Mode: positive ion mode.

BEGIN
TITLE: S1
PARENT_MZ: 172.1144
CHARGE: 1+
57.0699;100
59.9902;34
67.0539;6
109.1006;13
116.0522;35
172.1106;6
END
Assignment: Likely formula C9H17NS ([M+H]+, ion C9H18NS+). (p = 0.97). Retention time: 676 s.
Annotated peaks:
- 116.0522 = C5H10NS+
- 109.1006 = C8H13+
- 67.0539 = C5H7+
- 59.9902 = CH2NS+
- 57.0699 = C4H9+
Possible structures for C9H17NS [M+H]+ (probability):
- 12% 1-isothiocyanato-2,4,4-trimethylpentane, CC(CN=C=S)CC(C)(C)C
- 11% 1-isothiocyanatooctane, CCCCCCCCN=C=S
- 9% CC(C)CCCCCN=C=S (in silico)
- 3% 1-isothiocyanato-2-methylheptane, CCCCCC(C)CN=C=S
- 65% something else

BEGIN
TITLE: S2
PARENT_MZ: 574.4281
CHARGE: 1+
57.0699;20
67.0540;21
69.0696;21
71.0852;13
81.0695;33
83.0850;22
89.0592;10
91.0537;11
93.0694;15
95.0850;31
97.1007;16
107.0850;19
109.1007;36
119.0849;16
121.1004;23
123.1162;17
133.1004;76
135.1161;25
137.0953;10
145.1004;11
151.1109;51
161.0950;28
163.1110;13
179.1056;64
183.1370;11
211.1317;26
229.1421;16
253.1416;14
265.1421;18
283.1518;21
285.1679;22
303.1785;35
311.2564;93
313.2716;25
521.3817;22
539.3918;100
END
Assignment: Likely formula C31H56O8 ([M+NH4]+, ion C31H60NO8+). (p = 1.00). Retention time: 677 s.
Annotated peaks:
- 539.3918 = C31H55O7+
- 521.3817 = C31H53O6+
- 313.2716 = C19H37O3+
- 311.2564 = C19H35O3+
- 303.1785 = C15H27O6+
- 285.1679 = C15H25O5+
- 283.1518 = C15H23O5+
- 265.1421 = C15H21O4+
- 253.1416 = C14H21O4+
- 229.1421 = C12H21O4+
- 211.1317 = C12H19O3+
- 183.1370 = C11H19O2+
- 179.1056 = C11H15O2+
- 163.1110 = C11H15O+
- 161.0950 = C11H13O+
- 151.1109 = C10H15O+
- 145.1004 = C11H13+
- 137.0953 = C9H13O+
- 135.1161 = C10H15+
- 133.1004 = C10H13+
- 123.1162 = C9H15+
- 119.0849 = C9H11+
- 109.1007 = C8H13+
- 107.0850 = C8H11+
- 97.1007 = C7H13+
- 95.0850 = C7H11+
- 93.0694 = C7H9+
- 91.0537 = C7H7+
- 83.0850 = C6H11+
- 81.0695 = C6H9+
- 71.0852 = C5H11+
- 69.0696 = C5H9+
- 67.0540 = C5H7+
- 57.0699 = C4H9+

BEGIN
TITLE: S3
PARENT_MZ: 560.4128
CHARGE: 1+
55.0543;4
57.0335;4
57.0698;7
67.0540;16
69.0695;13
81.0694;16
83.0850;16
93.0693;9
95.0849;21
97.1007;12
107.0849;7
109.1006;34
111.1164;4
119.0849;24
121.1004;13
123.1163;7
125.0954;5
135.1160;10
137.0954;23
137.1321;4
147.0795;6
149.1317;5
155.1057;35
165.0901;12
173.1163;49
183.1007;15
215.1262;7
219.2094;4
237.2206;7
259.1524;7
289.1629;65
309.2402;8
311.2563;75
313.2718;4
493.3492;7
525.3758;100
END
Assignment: Likely formula C30H54O8 ([M+NH4]+, ion C30H58NO8+). (p = 0.99). Retention time: 676 s.
Annotated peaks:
- 525.3758 = C30H53O7+
- 493.3492 = C29H49O6+
- 311.2563 = C19H35O3+
- 309.2402 = C19H33O3+
- 289.1629 = C14H25O6+
- 259.1524 = C13H23O5+
- 237.2206 = C16H29O+
- 215.1262 = C11H19O4+
- 183.1007 = C10H15O3+
- 173.1163 = C9H17O3+
- 165.0901 = C10H13O2+
- 155.1057 = C9H15O2+
- 149.1317 = C11H17+
- 147.0795 = C10H11O+
- 137.1321 = C10H17+
- 137.0954 = C9H13O+
- 135.1160 = C10H15+
- 125.0954 = C8H13O+
- 123.1163 = C9H15+
- 119.0849 = C9H11+
- 111.1164 = C8H15+
- 109.1006 = C8H13+
- 107.0849 = C8H11+
- 97.1007 = C7H13+
- 95.0849 = C7H11+
- 93.0693 = C7H9+
- 83.0850 = C6H11+
- 81.0694 = C6H9+
- 69.0695 = C5H9+
- 67.0540 = C5H7+
- 57.0698 = C4H9+
- 57.0335 = C3H5O+
- 55.0543 = C4H7+

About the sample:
Source given for the study: environmental samples
Sample: material: algae extract 45% in marine DOM; method: laboratory 30; extract: PPL solid-phase extraction
Data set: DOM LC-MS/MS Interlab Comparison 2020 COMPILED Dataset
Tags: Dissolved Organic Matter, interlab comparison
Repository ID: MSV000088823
